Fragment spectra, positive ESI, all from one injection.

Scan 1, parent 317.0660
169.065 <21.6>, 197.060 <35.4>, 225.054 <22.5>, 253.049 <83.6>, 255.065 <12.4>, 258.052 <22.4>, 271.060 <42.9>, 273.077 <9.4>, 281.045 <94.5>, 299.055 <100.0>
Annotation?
The ion is C16H13O7+. Elutes at 2.4 min.
Fragment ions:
- 169.065: C12H9O+ (loss of C4H4O6)
- 197.060: C13H9O2+ (loss of C3H4O5)
- 225.054: C14H9O3+ (loss of C2H4O4)
- 253.049: C15H9O4+ (loss of CH2O2 + H2O)
- 255.065: C15H11O4+ (loss of CH2O3)
- 258.052: C14H10O5+•
- 271.060: C15H11O5+ (loss of CH2O2)
- 273.077: C15H13O5+ (loss of CO2)
- 281.045: C16H9O5+ (loss of 2 H2O)
- 299.055: C16H11O6+ (loss of H2O)

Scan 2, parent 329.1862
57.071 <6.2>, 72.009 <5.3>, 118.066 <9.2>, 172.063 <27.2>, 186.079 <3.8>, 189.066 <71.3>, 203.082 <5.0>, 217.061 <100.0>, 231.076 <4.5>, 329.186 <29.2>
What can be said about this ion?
Ion C19H25N2O3+, likely [M+H]+ of C19H24N2O3; structure open. Elutes at 2.6 min.
Fragment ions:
- 57.071: C4H9+
- 72.009: C2H2NO2+
- 118.066: C8H8N+
- 172.063: C10H8N2O+•
- 189.066: C10H9N2O2+ (loss of C9H16O)
- 203.082: C11H11N2O2+ (loss of C8H14O)
- 217.061: C11H9N2O3+ (loss of C8H16)
- 231.076: C12H11N2O3+ (loss of C7H14)
- 329.186: C19H25N2O3+ (precursor)

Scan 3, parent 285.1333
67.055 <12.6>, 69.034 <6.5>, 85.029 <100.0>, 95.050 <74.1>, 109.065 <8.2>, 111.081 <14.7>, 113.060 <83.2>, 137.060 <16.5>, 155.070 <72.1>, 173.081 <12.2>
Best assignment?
Ion C14H21O6+, likely [M+H]+ of C14H20O6; structure open. Elutes at 2.1 min.
Chance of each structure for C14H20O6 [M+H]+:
- 10-epi-colletodiol, CC1CC=CC(=O)OC(C)CC(O)C(O)C=CC(=O)O1, p=0.34
- Clonostachydiol, CC1CCC(O)C=CC(=O)OC(C)C(O)C=CC(=O)O1, p=0.05
- something else, p=0.61
Fragment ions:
- 67.055: C5H7+
- 69.034: C4H5O+
- 85.029: C4H5O2+
- 95.050: C6H7O+ (loss of C8H14O5)
- 109.065: C7H9O+ (loss of C7H12O5)
- 111.081: C7H11O+ (loss of C7H10O5)
- 113.060: C6H9O2+ (loss of C8H12O4)
- 137.060: C8H9O2+ (loss of C6H12O4)
- 155.070: C8H11O3+ (loss of C6H10O3)
- 173.081: C8H13O4+ (loss of C6H8O2)

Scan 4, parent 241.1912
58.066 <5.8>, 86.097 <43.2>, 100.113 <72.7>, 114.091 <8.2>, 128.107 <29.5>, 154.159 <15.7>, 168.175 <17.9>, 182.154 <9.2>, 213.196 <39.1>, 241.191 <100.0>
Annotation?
The ion is C13H25N2O2+. Elutes at 2.4 min.
Fragment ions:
- 58.066: C3H8N+ (loss of C10H17NO2)
- 86.097: C5H12N+ (loss of C8H13NO2)
- 100.113: C6H14N+ (loss of C7H11NO2)
- 114.091: C6H12NO+ (loss of C7H13NO)
- 128.107: C7H14NO+ (loss of C6H11NO)
- 154.159: C10H20N+ (loss of C3H5NO2)
- 168.175: C11H22N+ (loss of C2H3NO2)
- 182.154: C11H20NO+ (loss of C2H5NO)
- 213.196: C12H25N2O+ (loss of CO)
- 241.191: C13H25N2O2+ (precursor)

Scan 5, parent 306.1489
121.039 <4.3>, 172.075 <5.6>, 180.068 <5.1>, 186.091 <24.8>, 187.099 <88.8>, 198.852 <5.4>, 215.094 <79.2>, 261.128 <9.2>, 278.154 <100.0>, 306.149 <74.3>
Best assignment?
Ion formula probably C20H20NO2+. Elutes at 2.6 min.
Fragment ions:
- 172.075: C11H10NO+ (loss of C9H10O)
- 186.091: C12H12NO+ (loss of C8H8O)
- 187.099: C12H13NO+•
- 215.094: C13H13NO2+•
- 261.128: C19H17O+ (loss of CH3NO)
- 278.154: C19H20NO+ (loss of CO)
- 306.149: C20H20NO2+ (precursor)

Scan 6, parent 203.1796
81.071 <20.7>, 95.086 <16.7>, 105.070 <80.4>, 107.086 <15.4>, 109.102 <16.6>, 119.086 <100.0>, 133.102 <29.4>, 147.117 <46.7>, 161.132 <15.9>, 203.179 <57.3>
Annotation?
The ion is C15H23+. Elutes at 2.6 min.
Fragment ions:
- 81.071: C6H9+ (loss of C9H14)
- 95.086: C7H11+ (loss of C8H12)
- 105.070: C8H9+ (loss of C7H14)
- 107.086: C8H11+ (loss of C7H12)
- 109.102: C8H13+ (loss of C7H10)
- 119.086: C9H11+ (loss of C6H12)
- 133.102: C10H13+ (loss of C5H10)
- 147.117: C11H15+ (loss of C4H8)
- 161.132: C12H17+ (loss of C3H6)
- 203.179: C15H23+ (precursor)

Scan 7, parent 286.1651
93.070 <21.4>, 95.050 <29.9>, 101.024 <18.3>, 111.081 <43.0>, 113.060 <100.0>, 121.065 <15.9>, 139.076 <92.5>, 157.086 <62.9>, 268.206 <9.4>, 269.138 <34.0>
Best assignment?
Ion C14H24NO5+, likely [M+NH4]+ of C14H20O5; structure open. Elutes at 2.5 min.
Chance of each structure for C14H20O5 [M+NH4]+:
- CC1CC=CC(=O)OC(C)CCC(O)C=CC(=O)O1, p=0.15
- Colletol, CC1CC=CC(=O)OC(C)CC(O)CC=CC(=O)O1, p=0.04
- something else, p=0.81
Fragment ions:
- 93.070: C7H9+ (loss of C7H15NO5)
- 95.050: C6H7O+ (loss of C8H17NO4)
- 101.024: C4H5O3+ (loss of C10H19NO2)
- 111.081: C7H11O+ (loss of C7H13NO4)
- 113.060: C6H9O2+ (loss of C8H15NO3)
- 121.065: C8H9O+ (loss of C6H15NO4)
- 139.076: C8H11O2+ (loss of C6H13NO3)
- 157.086: C8H13O3+ (loss of C6H11NO2)
- 269.138: C14H21O5+ (loss of NH3)

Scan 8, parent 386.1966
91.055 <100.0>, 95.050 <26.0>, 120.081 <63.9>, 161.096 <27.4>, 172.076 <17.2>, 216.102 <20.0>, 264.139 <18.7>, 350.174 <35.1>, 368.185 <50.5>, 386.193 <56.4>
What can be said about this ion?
No confident match or formula. Elutes at 2.4 min.

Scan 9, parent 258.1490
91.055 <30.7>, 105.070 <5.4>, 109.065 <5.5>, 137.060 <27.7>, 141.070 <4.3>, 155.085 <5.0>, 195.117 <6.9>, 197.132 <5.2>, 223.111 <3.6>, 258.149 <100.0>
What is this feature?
Ion C16H20NO2+, likely [M+H]+ of C16H19NO2; structure open. Elutes at 2.2 min.
Fragment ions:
- 91.055: C7H7+ (loss of C9H13NO2)
- 105.070: C8H9+ (loss of C8H11NO2)
- 109.065: C7H9O+ (loss of C9H11NO)
- 137.060: C8H9O2+ (loss of C8H11N)
- 141.070: C11H9+ (loss of C5H11NO2)
- 155.085: C12H11+ (loss of C4H9NO2)
- 195.117: C15H15+ (loss of CH5NO2)
- 197.132: C15H17+ (loss of CH3NO2)
- 223.111: C16H15O+ (loss of H2O + NH3)
- 258.149: C16H20NO2+ (precursor)

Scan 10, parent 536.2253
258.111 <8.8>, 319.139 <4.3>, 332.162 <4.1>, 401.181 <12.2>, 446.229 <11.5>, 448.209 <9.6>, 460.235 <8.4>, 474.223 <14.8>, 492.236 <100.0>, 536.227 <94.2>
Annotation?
Ion C28H35NNaO8+, likely [M+Na]+ of C28H35NO8; structure open. Elutes at 2.6 min.
Chance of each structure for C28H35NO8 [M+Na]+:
- CC1CC=CC2C(O)C(C)(O)C(C)C3C(Cc4ccccc4)NC(=O)C23OC(=O)OC=CC(C)(O)C1=O (in silico), p=0.10
- something else, p=0.90
Fragment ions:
- 332.162: C20H23NNaO2+
- 401.181: C20H28NNaO6+•
- 448.209: C25H31NNaO5+ (loss of C3H4O3)
- 492.236: C27H35NNaO6+ (loss of CO2)
- 536.227: C28H35NNaO8+ (precursor)

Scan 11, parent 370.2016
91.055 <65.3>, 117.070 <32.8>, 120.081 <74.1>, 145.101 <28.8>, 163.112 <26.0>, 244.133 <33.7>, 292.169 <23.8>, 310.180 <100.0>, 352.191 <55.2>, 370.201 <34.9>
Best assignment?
The ion is C22H28NO4+. Elutes at 2.6 min.
Fragment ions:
- 91.055: C7H7+
- 117.070: C9H9+
- 120.081: C8H10N+
- 145.101: C11H13+
- 163.112: C11H15O+
- 244.133: C15H18NO2+ (loss of C7H10O2)
- 292.169: C20H22NO+ (loss of C2H6O3)
- 310.180: C20H24NO2+ (loss of C2H4O2)
- 352.191: C22H26NO3+ (loss of H2O)
- 370.201: C22H28NO4+ (precursor)

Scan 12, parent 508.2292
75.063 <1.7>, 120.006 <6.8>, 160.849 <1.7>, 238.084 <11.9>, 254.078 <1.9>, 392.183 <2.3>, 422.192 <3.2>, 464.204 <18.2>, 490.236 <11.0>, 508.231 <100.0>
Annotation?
Unknown. Elutes at 2.5 min.

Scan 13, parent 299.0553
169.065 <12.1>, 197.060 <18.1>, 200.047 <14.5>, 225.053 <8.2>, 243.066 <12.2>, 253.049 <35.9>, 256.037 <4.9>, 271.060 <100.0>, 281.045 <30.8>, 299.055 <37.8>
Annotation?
The ion is C16H11O6+. Elutes at 2.4 min.
Fragment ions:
- 169.065: C12H9O+ (loss of C4H2O5)
- 197.060: C13H9O2+ (loss of C3H2O4)
- 200.047: C12H8O3+•
- 243.066: C14H11O4+ (loss of C2O2)
- 253.049: C15H9O4+ (loss of CH2O2)
- 271.060: C15H11O5+ (loss of CO)
- 281.045: C16H9O5+ (loss of H2O)
- 299.055: C16H11O6+ (precursor)

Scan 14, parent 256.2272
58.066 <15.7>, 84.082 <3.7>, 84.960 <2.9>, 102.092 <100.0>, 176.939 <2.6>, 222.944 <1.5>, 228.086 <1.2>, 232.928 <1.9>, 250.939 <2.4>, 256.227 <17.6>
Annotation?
Ion C15H30NO2+, likely [M+H]+ of C15H29NO2; structure open. Class: Organooxygen compounds. Elutes at 2.6 min.
Chance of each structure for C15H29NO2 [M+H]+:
- CN(C)CC1COC2(CCC(C(C)(C)C)CC2)O1, p=0.18
- CCNCC1COC2(CCC(C(C)(C)C)CC2)O1, p=0.16
- something else, p=0.66
Fragment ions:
- 58.066: C3H8N+ (loss of C12H22O2)
- 102.092: C5H12NO+ (loss of C10H18O)
- 256.227: C15H30NO2+ (precursor)

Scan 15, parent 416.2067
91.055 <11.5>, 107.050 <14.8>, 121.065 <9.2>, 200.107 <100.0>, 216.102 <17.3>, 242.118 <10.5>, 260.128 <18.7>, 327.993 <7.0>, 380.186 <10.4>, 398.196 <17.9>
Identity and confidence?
Ion C23H30NO6+, likely [M+H]+ of C23H29NO6; structure open. Elutes at 2.1 min.
Fragment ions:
- 91.055: C7H7+
- 107.050: C7H7O+
- 121.065: C8H9O+
- 200.107: C13H14NO+
- 216.102: C13H14NO2+
- 242.118: C15H16NO2+ (loss of C8H14O4)
- 260.128: C15H18NO3+ (loss of C8H12O3)
- 380.186: C23H26NO4+ (loss of 2 H2O)
- 398.196: C23H28NO5+ (loss of H2O)

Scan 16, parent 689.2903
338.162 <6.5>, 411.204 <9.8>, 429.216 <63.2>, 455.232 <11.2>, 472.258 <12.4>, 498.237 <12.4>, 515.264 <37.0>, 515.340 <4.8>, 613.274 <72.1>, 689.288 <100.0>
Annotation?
Unknown. Elutes at 2.5 min.

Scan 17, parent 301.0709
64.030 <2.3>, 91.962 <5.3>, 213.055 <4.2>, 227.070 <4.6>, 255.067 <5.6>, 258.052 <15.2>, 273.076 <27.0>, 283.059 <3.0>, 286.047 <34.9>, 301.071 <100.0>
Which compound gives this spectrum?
The ion is C16H13O6+. Elutes at 2.5 min.
Fragment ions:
- 213.055: C13H9O3+ (loss of C3H4O3)
- 227.070: C14H11O3+ (loss of C2H2O3)
- 255.067: C15H11O4+ (loss of CH2O2)
- 258.052: C14H10O5+•
- 273.076: C15H13O5+ (loss of CO)
- 283.059: C16H11O5+ (loss of H2O)
- 286.047: C15H10O6+•
- 301.071: C16H13O6+ (precursor)

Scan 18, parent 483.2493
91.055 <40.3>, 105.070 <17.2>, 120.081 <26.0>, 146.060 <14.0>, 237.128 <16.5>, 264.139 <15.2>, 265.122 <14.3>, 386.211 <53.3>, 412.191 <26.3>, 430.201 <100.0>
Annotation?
Ion C27H35N2O6+, likely [M+NH4]+ of C27H31NO6; structure open. Elutes at 2.5 min.
Fragment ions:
- 91.055: C7H7+
- 105.070: C8H9+
- 120.081: C8H10N+
- 146.060: C9H8NO+
- 237.128: C17H17O+
- 264.139: C18H18NO+
- 265.122: C18H17O2+
- 386.211: C26H28NO2+ (loss of CH7NO4)
- 412.191: C27H26NO3+ (loss of H9NO3)
- 430.201: C27H28NO4+ (loss of 2 H2O + NH3)

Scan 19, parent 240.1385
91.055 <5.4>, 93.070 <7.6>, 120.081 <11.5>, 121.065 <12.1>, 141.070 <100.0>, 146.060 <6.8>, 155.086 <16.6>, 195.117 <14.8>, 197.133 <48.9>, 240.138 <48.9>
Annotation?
The ion is C16H18NO+. Elutes at 2.5 min.
Fragment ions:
- 91.055: C7H7+ (loss of C9H11NO)
- 93.070: C7H9+ (loss of C9H9NO)
- 120.081: C8H10N+ (loss of C8H8O)
- 121.065: C8H9O+ (loss of C8H9N)
- 141.070: C11H9+ (loss of C5H9NO)
- 146.060: C9H8NO+ (loss of C7H10)
- 155.086: C12H11+ (loss of C4H7NO)
- 195.117: C15H15+ (loss of CH3NO)
- 197.133: C15H17+ (loss of HNCO)
- 240.138: C16H18NO+ (precursor)

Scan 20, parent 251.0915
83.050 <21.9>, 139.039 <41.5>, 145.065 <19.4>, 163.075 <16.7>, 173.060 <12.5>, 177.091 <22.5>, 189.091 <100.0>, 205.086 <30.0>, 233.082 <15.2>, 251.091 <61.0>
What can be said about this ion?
Ion C13H15O5+, likely [M+H]+ of C13H14O5; structure open. Elutes at 2.2 min.
Fragment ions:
- 83.050: C5H7O+ (loss of C8H8O4)
- 139.039: C7H7O3+ (loss of C6H8O2)
- 145.065: C10H9O+ (loss of C3H6O4)
- 163.075: C10H11O2+ (loss of C3H4O3)
- 173.060: C11H9O2+ (loss of C2H6O3)
- 177.091: C11H13O2+ (loss of C2H2O3)
- 189.091: C12H13O2+ (loss of CH2O3)
- 205.086: C12H13O3+ (loss of CH2O2)
- 233.082: C13H13O4+ (loss of H2O)
- 251.091: C13H15O5+ (precursor)

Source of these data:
Organism: Solanum tuberosum
MS platform: Orbitrap
Run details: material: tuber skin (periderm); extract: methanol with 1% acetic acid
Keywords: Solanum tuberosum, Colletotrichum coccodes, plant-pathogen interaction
